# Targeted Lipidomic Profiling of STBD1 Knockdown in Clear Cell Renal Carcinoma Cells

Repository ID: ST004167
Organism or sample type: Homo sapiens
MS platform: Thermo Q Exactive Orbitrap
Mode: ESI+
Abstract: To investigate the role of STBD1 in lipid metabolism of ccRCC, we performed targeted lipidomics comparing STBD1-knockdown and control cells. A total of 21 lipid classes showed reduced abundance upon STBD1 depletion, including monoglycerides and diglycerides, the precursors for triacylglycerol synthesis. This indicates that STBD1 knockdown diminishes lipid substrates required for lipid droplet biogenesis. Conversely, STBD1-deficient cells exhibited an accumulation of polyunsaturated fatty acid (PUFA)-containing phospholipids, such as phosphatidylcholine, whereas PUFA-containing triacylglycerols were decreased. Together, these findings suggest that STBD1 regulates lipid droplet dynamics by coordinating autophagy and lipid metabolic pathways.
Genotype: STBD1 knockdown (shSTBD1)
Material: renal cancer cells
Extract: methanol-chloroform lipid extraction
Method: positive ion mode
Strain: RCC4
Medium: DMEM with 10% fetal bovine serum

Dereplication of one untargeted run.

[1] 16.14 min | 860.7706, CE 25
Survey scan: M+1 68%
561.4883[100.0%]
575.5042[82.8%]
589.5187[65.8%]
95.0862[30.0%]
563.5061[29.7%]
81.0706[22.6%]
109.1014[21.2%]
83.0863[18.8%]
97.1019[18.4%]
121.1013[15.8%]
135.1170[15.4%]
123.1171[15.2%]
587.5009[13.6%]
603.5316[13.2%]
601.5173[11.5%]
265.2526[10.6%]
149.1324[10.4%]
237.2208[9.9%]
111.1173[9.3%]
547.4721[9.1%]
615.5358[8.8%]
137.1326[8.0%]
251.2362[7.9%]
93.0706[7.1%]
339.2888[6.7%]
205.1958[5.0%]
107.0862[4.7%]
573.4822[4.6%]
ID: triacylglycerol; TG 51:3; C54H98O6; [M+NH4]+.
Peaks: 81.0706 C6H9+ | 83.0863 C6H11+ | 93.0706 C7H9+ | 95.0862 C7H11+ | 97.1019 C7H13+ | 107.0862 C8H11+ | 109.1014 C8H13+ | 111.1173 C8H15+ | 121.1013 C9H13+ | 123.1171 C9H15+ | 135.1170 C10H15+ | 137.1326 C10H17+ | 149.1324 C11H17+ | 205.1958 C15H25+ | 563.5061 C36H67O4+ | 575.5042 C37H67O4+ | 615.5358 C40H71O4+

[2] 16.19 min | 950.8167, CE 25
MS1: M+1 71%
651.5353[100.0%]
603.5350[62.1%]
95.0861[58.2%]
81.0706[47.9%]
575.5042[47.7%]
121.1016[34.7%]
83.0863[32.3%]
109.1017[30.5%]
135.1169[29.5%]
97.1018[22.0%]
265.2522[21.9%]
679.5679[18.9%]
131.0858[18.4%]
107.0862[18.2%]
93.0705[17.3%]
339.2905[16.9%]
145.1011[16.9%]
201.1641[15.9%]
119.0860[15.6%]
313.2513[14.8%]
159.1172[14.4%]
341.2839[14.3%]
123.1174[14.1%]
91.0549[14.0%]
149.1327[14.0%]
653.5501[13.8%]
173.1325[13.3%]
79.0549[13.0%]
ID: Lipid: TG 58:7 (C61H104O6, [M+NH4]+).
Peaks: 79.0549 C6H7+ | 81.0706 C6H9+ | 83.0863 C6H11+ | 91.0549 C7H7+ | 93.0705 C7H9+ | 95.0861 C7H11+ | 97.1018 C7H13+ | 107.0862 C8H11+ | 109.1017 C8H13+ | 119.0860 C9H11+ | 121.1016 C9H13+ | 123.1174 C9H15+ | 131.0858 C10H11+ | 135.1169 C10H15+ | 145.1011 C11H13+ | 149.1327 C11H17+ | 159.1172 C12H15+ | 173.1325 C13H17+ | 201.1641 C15H21+ | 339.2905 C21H39O3+ | 575.5042 C37H67O4+ | 679.5679 C45H75O4+

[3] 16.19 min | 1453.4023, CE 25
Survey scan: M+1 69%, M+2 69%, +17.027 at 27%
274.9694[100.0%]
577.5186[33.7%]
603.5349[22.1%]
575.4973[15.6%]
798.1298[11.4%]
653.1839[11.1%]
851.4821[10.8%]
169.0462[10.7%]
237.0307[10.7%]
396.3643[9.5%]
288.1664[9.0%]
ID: Unassigned.

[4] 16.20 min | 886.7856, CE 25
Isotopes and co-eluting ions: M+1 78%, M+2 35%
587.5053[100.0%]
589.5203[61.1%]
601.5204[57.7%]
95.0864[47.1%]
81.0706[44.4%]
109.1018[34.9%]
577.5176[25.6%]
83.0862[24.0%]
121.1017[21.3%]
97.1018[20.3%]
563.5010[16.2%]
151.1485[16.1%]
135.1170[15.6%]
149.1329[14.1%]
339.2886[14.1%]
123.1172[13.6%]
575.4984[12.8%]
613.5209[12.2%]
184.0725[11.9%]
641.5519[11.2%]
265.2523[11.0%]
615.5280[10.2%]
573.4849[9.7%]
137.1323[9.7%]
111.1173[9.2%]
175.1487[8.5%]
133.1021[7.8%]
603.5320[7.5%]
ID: Level 3: TG 53:4 | C56H100O6 | [M+NH4]+.
Peaks: 81.0706 C6H9+ | 83.0862 C6H11+ | 95.0864 C7H11+ | 97.1018 C7H13+ | 109.1018 C8H13+ | 111.1173 C8H15+ | 121.1017 C9H13+ | 123.1172 C9H15+ | 133.1021 C10H13+ | 135.1170 C10H15+ | 137.1323 C10H17+ | 149.1329 C11H17+ | 151.1485 C11H19+ | 175.1487 C13H19+ | 587.5053 C38H67O4+ | 589.5203 C38H69O4+ | 601.5204 C39H69O4+ | 613.5209 C40H69O4+ | 641.5519 C42H73O4+

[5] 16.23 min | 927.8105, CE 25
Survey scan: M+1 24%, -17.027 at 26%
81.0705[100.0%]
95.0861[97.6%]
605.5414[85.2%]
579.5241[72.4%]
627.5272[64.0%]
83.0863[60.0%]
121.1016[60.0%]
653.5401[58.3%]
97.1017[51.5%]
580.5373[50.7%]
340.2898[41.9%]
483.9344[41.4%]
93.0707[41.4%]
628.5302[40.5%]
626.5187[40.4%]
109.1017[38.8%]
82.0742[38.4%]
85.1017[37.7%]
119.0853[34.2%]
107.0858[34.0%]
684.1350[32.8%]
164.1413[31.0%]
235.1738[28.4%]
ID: Ion formula C58H107N2O6+; adduct and structure open. This ion alone may not settle the call.
Peaks: 81.0705 C6H9+ | 83.0863 C6H11+ | 85.1017 C6H13+ | 93.0707 C7H9+ | 95.0861 C7H11+ | 97.1017 C7H13+ | 107.0858 C8H11+ | 109.1017 C8H13+ | 119.0853 C9H11+ | 121.1016 C9H13+ | 340.2898 C23H36N2+• | 580.5373 C39H68N2O+• | 605.5414 C38H71NO4+• | 626.5187 C40H68NO4+ | 627.5272 C40H69NO4+• | 653.5401 C42H71NO4+•

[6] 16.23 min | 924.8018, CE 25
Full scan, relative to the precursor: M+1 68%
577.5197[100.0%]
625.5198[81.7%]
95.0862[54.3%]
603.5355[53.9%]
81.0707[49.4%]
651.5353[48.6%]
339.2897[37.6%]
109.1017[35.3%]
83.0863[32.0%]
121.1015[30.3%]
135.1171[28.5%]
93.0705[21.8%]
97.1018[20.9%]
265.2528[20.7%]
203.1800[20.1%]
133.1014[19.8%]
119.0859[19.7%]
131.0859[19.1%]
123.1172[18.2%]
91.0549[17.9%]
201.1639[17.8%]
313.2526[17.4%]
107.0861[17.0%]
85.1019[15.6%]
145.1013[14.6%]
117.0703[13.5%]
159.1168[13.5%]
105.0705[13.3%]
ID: triacylglycerol; TG 56:6; C59H102O6; [M+NH4]+.
Peaks: 81.0707 C6H9+ | 83.0863 C6H11+ | 85.1019 C6H13+ | 91.0549 C7H7+ | 93.0705 C7H9+ | 95.0862 C7H11+ | 97.1018 C7H13+ | 105.0705 C8H9+ | 107.0861 C8H11+ | 109.1017 C8H13+ | 117.0703 C9H9+ | 119.0859 C9H11+ | 121.1015 C9H13+ | 123.1172 C9H15+ | 131.0859 C10H11+ | 133.1014 C10H13+ | 135.1171 C10H15+ | 145.1013 C11H13+ | 159.1168 C12H15+ | 201.1639 C15H21+ | 203.1800 C15H23+

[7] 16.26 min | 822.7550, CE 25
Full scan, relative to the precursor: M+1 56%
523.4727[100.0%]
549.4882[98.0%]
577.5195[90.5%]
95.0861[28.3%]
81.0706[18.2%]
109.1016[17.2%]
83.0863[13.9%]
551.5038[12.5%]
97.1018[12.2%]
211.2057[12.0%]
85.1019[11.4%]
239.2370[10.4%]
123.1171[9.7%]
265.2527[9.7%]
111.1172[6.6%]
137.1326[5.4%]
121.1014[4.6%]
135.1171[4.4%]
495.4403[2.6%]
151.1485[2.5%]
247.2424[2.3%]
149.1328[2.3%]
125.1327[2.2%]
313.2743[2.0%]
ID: Lipid: TG 48:1 (C51H96O6, [M+NH4]+).
Peaks: 81.0706 C6H9+ | 83.0863 C6H11+ | 85.1019 C6H13+ | 95.0861 C7H11+ | 97.1018 C7H13+ | 109.1016 C8H13+ | 111.1172 C8H15+ | 121.1014 C9H13+ | 123.1171 C9H15+ | 135.1171 C10H15+ | 137.1326 C10H17+ | 211.2057 C14H27O+

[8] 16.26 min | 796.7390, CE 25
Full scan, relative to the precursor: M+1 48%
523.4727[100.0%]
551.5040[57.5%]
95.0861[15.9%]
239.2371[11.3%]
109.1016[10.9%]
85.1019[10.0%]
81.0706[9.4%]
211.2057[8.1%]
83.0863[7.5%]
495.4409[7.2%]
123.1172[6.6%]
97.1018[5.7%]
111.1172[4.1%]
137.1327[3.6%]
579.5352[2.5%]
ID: triacylglycerol; TG 46:0; C49H94O6; [M+NH4]+.
Peaks: 81.0706 C6H9+ | 83.0863 C6H11+ | 85.1019 C6H13+ | 95.0861 C7H11+ | 97.1018 C7H13+ | 109.1016 C8H13+ | 111.1172 C8H15+ | 123.1172 C9H15+ | 211.2057 C14H27O+

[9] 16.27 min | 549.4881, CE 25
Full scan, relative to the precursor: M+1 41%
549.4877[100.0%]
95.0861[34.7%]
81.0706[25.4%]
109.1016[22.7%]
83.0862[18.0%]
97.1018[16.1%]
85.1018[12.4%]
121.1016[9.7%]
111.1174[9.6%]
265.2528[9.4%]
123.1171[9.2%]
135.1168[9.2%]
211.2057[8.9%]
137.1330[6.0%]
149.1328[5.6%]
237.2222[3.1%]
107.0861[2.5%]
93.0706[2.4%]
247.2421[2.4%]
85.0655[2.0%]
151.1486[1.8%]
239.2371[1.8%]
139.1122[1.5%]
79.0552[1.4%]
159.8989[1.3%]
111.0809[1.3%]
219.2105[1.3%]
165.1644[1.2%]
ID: Likely formula C35H66O5 ([M+H-H2O]+, ion C35H65O4+). Likely class: Glycerolipids.
Peaks: 79.0552 C6H7+ | 81.0706 C6H9+ | 83.0862 C6H11+ | 85.0655 C5H9O+ | 85.1018 C6H13+ | 93.0706 C7H9+ | 95.0861 C7H11+ | 97.1018 C7H13+ | 107.0861 C8H11+ | 109.1016 C8H13+ | 111.1174 C8H15+ | 121.1016 C9H13+ | 123.1171 C9H15+ | 135.1168 C10H15+ | 137.1330 C10H17+ | 139.1122 C9H15O+ | 149.1328 C11H17+ | 151.1486 C11H19+ | 237.2222 C16H29O+ | 549.4877 C35H65O4+ (precursor)

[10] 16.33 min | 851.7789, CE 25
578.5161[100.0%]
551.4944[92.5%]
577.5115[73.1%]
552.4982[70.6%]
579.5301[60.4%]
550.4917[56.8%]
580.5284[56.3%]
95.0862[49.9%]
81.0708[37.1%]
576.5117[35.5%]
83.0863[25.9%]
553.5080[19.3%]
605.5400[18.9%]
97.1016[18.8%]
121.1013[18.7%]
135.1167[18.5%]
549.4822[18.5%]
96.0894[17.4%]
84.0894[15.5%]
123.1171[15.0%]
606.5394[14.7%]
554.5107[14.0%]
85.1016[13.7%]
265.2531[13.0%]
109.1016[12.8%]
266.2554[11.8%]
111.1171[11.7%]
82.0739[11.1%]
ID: Ion formula C52H103N2O6+; adduct and structure open. This ion alone may not settle the call.
Peaks: 81.0708 C6H9+ | 83.0863 C6H11+ | 85.1016 C6H13+ | 95.0862 C7H11+ | 97.1016 C7H13+ | 109.1016 C8H13+ | 111.1171 C8H15+ | 121.1013 C9H13+ | 123.1171 C9H15+ | 135.1167 C10H15+ | 265.2531 C18H33O+ | 577.5115 C36H67NO4+• | 578.5161 C36H68NO4+ | 605.5400 C38H71NO4+•

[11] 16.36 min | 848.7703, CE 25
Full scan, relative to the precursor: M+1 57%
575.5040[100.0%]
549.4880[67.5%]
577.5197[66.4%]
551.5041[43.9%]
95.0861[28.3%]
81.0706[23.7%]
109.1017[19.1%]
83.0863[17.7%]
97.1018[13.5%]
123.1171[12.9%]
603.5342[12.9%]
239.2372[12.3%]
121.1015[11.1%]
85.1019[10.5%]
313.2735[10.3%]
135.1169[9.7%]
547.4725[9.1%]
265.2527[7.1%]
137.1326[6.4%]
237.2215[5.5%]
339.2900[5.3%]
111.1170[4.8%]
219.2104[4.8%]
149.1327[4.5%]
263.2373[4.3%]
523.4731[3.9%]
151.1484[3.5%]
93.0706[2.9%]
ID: Lipid: TG 50:2 (C53H98O6, [M+NH4]+).
Peaks: 81.0706 C6H9+ | 83.0863 C6H11+ | 85.1019 C6H13+ | 95.0861 C7H11+ | 97.1018 C7H13+ | 109.1017 C8H13+ | 111.1170 C8H15+ | 121.1015 C9H13+ | 123.1171 C9H15+ | 135.1169 C10H15+ | 137.1326 C10H17+ | 149.1327 C11H17+ | 339.2900 C21H39O3+

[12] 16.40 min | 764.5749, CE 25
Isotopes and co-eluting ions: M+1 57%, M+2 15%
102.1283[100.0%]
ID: Unknown.

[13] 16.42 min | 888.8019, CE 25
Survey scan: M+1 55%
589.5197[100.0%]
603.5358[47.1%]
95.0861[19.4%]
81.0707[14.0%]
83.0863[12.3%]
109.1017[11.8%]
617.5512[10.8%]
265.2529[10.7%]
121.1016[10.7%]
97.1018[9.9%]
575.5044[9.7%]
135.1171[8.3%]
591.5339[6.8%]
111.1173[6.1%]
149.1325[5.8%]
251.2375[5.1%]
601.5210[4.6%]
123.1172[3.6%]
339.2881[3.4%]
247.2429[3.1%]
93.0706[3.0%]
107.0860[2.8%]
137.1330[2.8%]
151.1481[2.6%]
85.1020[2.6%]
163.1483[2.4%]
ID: Level 3: TG 53:3 | C56H102O6 | [M+NH4]+.
Peaks: 81.0707 C6H9+ | 83.0863 C6H11+ | 95.0861 C7H11+ | 97.1018 C7H13+ | 109.1017 C8H13+ | 111.1173 C8H15+ | 121.1016 C9H13+ | 135.1171 C10H15+ | 149.1325 C11H17+ | 251.2375 C17H31O+ | 575.5044 C37H67O4+ | 601.5210 C39H69O4+ | 603.5358 C39H71O4+ | 617.5512 C40H73O4+

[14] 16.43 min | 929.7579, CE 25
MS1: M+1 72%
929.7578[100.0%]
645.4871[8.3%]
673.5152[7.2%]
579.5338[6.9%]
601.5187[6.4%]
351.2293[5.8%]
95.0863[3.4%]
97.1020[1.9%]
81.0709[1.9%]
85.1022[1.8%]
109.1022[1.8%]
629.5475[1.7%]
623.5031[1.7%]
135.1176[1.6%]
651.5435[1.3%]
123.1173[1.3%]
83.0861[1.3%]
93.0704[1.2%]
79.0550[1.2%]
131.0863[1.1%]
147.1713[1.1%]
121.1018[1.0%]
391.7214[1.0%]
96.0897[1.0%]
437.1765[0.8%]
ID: Likely formula C59H102O6 ([M+Na]+, ion C59H102NaO6+). Likely class: Glycerolipids.
Peaks: 79.0550 C6H7+ | 81.0709 C6H9+ | 83.0861 C6H11+ | 85.1022 C6H13+ | 93.0704 C7H9+ | 95.0863 C7H11+ | 97.1020 C7H13+ | 109.1022 C8H13+ | 121.1018 C9H13+ | 123.1173 C9H15+ | 131.0863 C10H11+ | 135.1176 C10H15+ | 579.5338 C35H72NaO4+ | 601.5187 C37H70NaO4+ | 623.5031 C39H68NaO4+ | 645.4871 C41H66NaO4+ | 929.7578 C59H102NaO6+ (precursor)

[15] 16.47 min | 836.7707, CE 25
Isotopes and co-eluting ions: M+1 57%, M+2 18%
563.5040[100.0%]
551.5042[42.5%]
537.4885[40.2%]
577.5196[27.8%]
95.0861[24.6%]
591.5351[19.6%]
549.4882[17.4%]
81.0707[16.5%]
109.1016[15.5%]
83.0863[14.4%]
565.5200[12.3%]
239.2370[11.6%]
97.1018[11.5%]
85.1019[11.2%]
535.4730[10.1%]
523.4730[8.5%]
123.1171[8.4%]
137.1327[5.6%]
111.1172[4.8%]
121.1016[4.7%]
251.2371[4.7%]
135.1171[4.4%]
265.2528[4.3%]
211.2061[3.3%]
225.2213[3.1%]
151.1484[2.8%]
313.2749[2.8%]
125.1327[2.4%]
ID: triacylglycerol; TG 49:1; C52H98O6; [M+NH4]+.
Peaks: 81.0707 C6H9+ | 83.0863 C6H11+ | 85.1019 C6H13+ | 95.0861 C7H11+ | 97.1018 C7H13+ | 109.1016 C8H13+ | 111.1172 C8H15+ | 121.1016 C9H13+ | 123.1171 C9H15+ | 135.1171 C10H15+ | 137.1327 C10H17+ | 523.4730 C33H63O4+ | 535.4730 C34H63O4+ | 537.4885 C34H65O4+ | 551.5042 C35H67O4+ | 565.5200 C36H69O4+

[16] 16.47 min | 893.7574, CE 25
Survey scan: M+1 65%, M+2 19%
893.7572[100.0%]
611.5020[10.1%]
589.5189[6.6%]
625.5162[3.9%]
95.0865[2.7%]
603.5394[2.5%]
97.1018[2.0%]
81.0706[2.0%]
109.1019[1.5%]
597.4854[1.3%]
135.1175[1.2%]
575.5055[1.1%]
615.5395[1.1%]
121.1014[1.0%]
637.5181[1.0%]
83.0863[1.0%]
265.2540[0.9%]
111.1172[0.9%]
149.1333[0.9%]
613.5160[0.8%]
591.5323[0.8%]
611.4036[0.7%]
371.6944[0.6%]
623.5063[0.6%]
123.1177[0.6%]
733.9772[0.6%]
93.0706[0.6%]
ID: Likely formula C56H102O6 ([M+Na]+, ion C56H102NaO6+). Likely class: Glycerolipids.
Peaks: 81.0706 C6H9+ | 83.0863 C6H11+ | 93.0706 C7H9+ | 95.0865 C7H11+ | 97.1018 C7H13+ | 109.1019 C8H13+ | 111.1172 C8H15+ | 121.1014 C9H13+ | 123.1177 C9H15+ | 135.1175 C10H15+ | 149.1333 C11H17+ | 265.2540 C18H33O+ | 589.5189 C36H70NaO4+ | 603.5394 C39H71O4+ | 611.5020 C38H68NaO4+ | 615.5395 C40H71O4+ | 623.5063 C39H68NaO4+ | 637.5181 C40H70NaO4+ | 893.7572 C56H102NaO6+ (precursor)

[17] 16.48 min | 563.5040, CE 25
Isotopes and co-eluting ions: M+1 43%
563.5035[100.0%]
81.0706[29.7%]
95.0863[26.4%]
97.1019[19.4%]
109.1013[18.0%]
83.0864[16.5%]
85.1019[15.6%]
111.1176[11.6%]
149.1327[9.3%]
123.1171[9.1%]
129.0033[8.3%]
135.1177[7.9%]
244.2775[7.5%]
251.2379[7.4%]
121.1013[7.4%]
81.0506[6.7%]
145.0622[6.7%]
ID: Ion formula C36H67O4+; adduct and structure open. Likely class: Glycerolipids.
Peaks: 81.0706 C6H9+ | 83.0864 C6H11+ | 85.1019 C6H13+ | 95.0863 C7H11+ | 97.1019 C7H13+ | 109.1013 C8H13+ | 111.1176 C8H15+ | 121.1013 C9H13+ | 123.1171 C9H15+ | 135.1177 C10H15+ | 149.1327 C11H17+ | 251.2379 C17H31O+ | 563.5035 C36H67O4+ (precursor)

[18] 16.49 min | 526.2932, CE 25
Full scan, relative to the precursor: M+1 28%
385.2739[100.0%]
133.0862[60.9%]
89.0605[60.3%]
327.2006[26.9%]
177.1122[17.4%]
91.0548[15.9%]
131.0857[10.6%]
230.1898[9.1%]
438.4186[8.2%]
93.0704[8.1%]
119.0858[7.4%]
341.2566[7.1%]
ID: Lipid: LPE 22:6 (C27H44NO7P, [M+H]+). Double-bond position and branching are not determined.
Peaks: 91.0548 C7H7+ | 93.0704 C7H9+ | 119.0858 C9H11+ | 131.0857 C10H11+ | 327.2006 C24H25N+•

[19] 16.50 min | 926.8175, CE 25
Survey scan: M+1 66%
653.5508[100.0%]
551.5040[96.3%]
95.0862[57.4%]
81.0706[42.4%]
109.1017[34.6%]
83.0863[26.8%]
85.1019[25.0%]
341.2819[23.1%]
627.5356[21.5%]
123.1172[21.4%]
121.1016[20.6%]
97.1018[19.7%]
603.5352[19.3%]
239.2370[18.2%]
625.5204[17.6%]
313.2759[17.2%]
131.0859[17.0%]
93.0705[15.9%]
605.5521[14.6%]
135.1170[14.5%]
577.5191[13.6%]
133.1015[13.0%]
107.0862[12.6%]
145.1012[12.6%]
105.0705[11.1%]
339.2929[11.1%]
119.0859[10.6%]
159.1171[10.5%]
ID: [M+NH4]+ of TG 56:5, C59H104O6 (rule-based lipid annotation). Only the total of carbons and double bonds is known.
Peaks: 81.0706 C6H9+ | 83.0863 C6H11+ | 85.1019 C6H13+ | 93.0705 C7H9+ | 95.0862 C7H11+ | 97.1018 C7H13+ | 105.0705 C8H9+ | 107.0862 C8H11+ | 109.1017 C8H13+ | 119.0859 C9H11+ | 121.1016 C9H13+ | 123.1172 C9H15+ | 131.0859 C10H11+ | 133.1015 C10H13+ | 135.1170 C10H15+ | 145.1012 C11H13+ | 159.1171 C12H15+ | 313.2759 C19H37O3+ | 339.2929 C24H37N+• | 605.5521 C39H73O4+ | 625.5204 C41H69O4+ | 627.5356 C41H71O4+

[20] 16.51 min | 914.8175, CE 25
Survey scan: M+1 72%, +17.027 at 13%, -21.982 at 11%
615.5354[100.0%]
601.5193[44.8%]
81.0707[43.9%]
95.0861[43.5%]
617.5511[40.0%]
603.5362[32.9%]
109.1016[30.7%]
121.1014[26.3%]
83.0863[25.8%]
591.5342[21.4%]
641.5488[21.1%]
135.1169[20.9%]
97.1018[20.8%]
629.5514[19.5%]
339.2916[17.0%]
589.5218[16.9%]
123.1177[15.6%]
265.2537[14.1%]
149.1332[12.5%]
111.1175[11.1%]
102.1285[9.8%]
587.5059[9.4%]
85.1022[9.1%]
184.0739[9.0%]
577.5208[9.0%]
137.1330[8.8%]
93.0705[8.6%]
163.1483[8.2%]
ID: [M+NH4]+ of TG 55:4, C58H104O6 (rule-based lipid annotation).
Peaks: 81.0707 C6H9+ | 83.0863 C6H11+ | 85.1022 C6H13+ | 93.0705 C7H9+ | 95.0861 C7H11+ | 97.1018 C7H13+ | 102.1285 C6H16N+ | 109.1016 C8H13+ | 111.1175 C8H15+ | 121.1014 C9H13+ | 123.1177 C9H15+ | 135.1169 C10H15+ | 137.1330 C10H17+ | 149.1332 C11H17+ | 163.1483 C12H19+ | 265.2537 C18H33O+ | 339.2916 C21H39O3+ | 577.5208 C37H69O4+ | 587.5059 C38H67O4+ | 589.5218 C38H69O4+ | 603.5362 C39H71O4+ | 629.5514 C41H73O4+

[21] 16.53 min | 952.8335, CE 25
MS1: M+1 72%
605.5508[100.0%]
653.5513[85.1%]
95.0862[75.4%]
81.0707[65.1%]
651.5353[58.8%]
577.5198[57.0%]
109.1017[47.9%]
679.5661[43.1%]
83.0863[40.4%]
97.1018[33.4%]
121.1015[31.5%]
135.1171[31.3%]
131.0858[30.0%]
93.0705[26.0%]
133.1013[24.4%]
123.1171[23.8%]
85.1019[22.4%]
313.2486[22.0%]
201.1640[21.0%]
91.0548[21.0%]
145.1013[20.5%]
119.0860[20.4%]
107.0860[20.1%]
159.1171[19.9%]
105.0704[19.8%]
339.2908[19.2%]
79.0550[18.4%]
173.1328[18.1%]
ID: [M+NH4]+ of TG 58:6, C61H106O6 (rule-based lipid annotation).
Peaks: 79.0550 C6H7+ | 81.0707 C6H9+ | 83.0863 C6H11+ | 85.1019 C6H13+ | 91.0548 C7H7+ | 93.0705 C7H9+ | 95.0862 C7H11+ | 97.1018 C7H13+ | 105.0704 C8H9+ | 107.0860 C8H11+ | 109.1017 C8H13+ | 119.0860 C9H11+ | 121.1015 C9H13+ | 123.1171 C9H15+ | 131.0858 C10H11+ | 133.1013 C10H13+ | 135.1171 C10H15+ | 145.1013 C11H13+ | 159.1171 C12H15+ | 173.1328 C13H17+ | 201.1640 C15H21+ | 339.2908 C21H39O3+ | 577.5198 C37H69O4+ | 653.5513 C43H73O4+

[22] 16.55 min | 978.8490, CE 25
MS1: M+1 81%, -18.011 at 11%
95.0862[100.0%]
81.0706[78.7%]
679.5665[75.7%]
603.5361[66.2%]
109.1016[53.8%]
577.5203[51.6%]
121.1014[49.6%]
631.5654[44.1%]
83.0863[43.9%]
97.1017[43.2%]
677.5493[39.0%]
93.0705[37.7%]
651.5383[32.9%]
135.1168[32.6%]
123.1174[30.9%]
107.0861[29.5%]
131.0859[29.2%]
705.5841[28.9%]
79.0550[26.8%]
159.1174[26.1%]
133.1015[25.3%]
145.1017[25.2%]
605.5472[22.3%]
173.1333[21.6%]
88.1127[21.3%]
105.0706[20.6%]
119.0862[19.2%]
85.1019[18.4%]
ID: Ion formula C63H112NO6+; adduct and structure open. Likely class: Glycerolipids.
Peaks: 79.0550 C6H7+ | 81.0706 C6H9+ | 83.0863 C6H11+ | 85.1019 C6H13+ | 93.0705 C7H9+ | 95.0862 C7H11+ | 97.1017 C7H13+ | 105.0706 C8H9+ | 107.0861 C8H11+ | 109.1016 C8H13+ | 119.0862 C9H11+ | 121.1014 C9H13+ | 123.1174 C9H15+ | 131.0859 C10H11+ | 133.1015 C10H13+ | 135.1168 C10H15+ | 145.1017 C11H13+ | 159.1174 C12H15+ | 173.1333 C13H17+ | 577.5203 C37H69O4+ | 603.5361 C39H71O4+ | 651.5383 C43H71O4+ | 705.5841 C47H77O4+
